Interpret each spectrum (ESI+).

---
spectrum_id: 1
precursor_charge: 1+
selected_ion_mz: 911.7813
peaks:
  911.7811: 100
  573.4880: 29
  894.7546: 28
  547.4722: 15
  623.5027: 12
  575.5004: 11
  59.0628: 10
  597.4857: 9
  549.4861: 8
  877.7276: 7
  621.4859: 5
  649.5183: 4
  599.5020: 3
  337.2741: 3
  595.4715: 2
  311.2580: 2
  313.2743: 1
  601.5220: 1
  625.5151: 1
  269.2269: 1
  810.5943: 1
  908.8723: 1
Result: Composition C57H103N2O6+; not identified further. This ion alone may not settle the call. Eluted at 10.0 min.

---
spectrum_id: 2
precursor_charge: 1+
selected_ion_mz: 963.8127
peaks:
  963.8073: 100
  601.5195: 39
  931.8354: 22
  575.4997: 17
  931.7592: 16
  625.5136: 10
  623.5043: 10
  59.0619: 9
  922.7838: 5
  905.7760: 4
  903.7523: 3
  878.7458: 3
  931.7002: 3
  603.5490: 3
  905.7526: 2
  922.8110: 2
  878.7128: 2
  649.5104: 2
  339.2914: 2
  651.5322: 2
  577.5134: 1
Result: Composition C61H107N2O6+; not identified further. This ion alone may not settle the call. Eluted at 10.3 min.

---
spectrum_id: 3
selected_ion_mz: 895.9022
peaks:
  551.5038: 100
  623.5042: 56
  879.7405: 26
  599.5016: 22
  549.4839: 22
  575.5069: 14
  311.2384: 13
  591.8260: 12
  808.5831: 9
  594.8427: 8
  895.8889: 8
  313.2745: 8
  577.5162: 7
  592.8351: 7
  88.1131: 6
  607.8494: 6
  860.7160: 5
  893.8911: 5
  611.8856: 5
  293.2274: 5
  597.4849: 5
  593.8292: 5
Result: Unknown. Eluted at 10.3 min.

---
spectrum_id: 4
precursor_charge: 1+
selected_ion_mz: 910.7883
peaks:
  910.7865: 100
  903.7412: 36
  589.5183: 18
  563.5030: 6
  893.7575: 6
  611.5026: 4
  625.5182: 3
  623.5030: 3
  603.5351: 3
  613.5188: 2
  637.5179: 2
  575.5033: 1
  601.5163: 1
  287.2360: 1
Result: Fragments: 893.7575 C58H101O6+, 625.5182 C41H69O4+, 623.5030 C41H67O4+, 611.5026 C40H67O4+, 589.5183 C38H69O4+, 563.5030 C36H67O4+. triacylglycerol; TG 55:6; C58H100O6; [M+NH4]+. Only the total of carbons and double bonds is known. Eluted at 10.3 min.

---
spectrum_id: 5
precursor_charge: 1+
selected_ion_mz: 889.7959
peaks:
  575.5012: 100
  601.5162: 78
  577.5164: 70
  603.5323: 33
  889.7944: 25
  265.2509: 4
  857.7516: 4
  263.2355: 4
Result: Composition C55H105N2O6+; not identified further. This ion alone may not settle the call. Eluted at 10.4 min.

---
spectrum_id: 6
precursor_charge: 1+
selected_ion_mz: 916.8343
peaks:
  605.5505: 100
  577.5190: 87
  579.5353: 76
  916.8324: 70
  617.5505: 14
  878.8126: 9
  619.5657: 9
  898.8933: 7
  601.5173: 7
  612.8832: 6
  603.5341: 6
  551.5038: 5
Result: Assigned ions: 617.5505 C40H73O4+, 605.5505 C39H73O4+, 579.5353 C37H71O4+, 577.5190 C37H69O4+. Ion C58H110NO6+, likely [M+NH4]+ of C58H106O6; structure open. Class: Glycerolipids. Eluted at 10.9 min.

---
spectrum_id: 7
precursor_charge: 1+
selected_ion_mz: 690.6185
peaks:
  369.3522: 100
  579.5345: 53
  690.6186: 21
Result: Composition C47H80NO2+; not identified further. Class: Steroids and steroid derivatives. Eluted at 11.0 min.

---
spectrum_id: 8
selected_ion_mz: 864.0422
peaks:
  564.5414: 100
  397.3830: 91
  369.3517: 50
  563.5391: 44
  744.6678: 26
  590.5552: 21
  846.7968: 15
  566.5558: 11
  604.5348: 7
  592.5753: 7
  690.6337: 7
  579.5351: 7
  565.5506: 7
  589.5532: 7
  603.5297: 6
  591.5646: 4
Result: Unassigned. Eluted at 11.0 min.

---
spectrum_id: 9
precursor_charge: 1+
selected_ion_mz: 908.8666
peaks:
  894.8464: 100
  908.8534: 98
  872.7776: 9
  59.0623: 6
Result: Composition C57H114NO6+; not identified further. Class: Glycerolipids. Eluted at 11.0 min.

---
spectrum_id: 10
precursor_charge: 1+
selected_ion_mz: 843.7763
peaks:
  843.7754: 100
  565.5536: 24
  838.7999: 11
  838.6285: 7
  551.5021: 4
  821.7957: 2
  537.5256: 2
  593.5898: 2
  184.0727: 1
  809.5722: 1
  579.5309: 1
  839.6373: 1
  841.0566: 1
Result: Ion formula probably C53H104NaO5+. Eluted at 11.3 min.

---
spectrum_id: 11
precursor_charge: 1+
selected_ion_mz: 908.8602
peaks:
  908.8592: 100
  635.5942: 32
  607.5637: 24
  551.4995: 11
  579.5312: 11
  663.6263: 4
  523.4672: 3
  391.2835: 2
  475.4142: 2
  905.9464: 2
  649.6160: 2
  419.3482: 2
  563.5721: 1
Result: Fragments: 635.5942 C41H79O4+, 607.5637 C39H75O4+, 579.5312 C37H71O4+, 551.4995 C35H67O4+. [M+NH4]+ of TG 54:0, C57H110O6 (rule-based lipid annotation). Eluted at 11.4 min.

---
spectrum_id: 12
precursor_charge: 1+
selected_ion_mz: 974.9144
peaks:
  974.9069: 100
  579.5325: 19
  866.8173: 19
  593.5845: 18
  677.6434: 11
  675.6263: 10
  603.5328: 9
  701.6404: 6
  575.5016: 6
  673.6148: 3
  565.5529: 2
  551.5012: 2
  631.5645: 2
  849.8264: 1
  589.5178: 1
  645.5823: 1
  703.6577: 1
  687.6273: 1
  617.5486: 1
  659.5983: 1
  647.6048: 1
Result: Fragment formulas: 866.8173 C54H108NO6+, 677.6434 C44H85O4+, 675.6263 C44H83O4+, 603.5328 C39H71O4+, 593.5845 C39H77O3+, 579.5325 C37H71O4+. Composition C62H120NO6+; not identified further. Class: Glycerolipids. Eluted at 11.6 min.

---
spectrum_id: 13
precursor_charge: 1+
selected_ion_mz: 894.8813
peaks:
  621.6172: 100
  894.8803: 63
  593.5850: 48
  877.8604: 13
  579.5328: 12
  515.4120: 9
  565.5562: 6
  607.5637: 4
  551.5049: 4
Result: Ion formula probably C57H116NO5+. Eluted at 11.8 min.

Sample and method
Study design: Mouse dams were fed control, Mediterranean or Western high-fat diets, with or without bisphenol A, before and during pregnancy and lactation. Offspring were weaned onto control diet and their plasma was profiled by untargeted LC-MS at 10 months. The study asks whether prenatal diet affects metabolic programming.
Run type: pooled QC
Dataset: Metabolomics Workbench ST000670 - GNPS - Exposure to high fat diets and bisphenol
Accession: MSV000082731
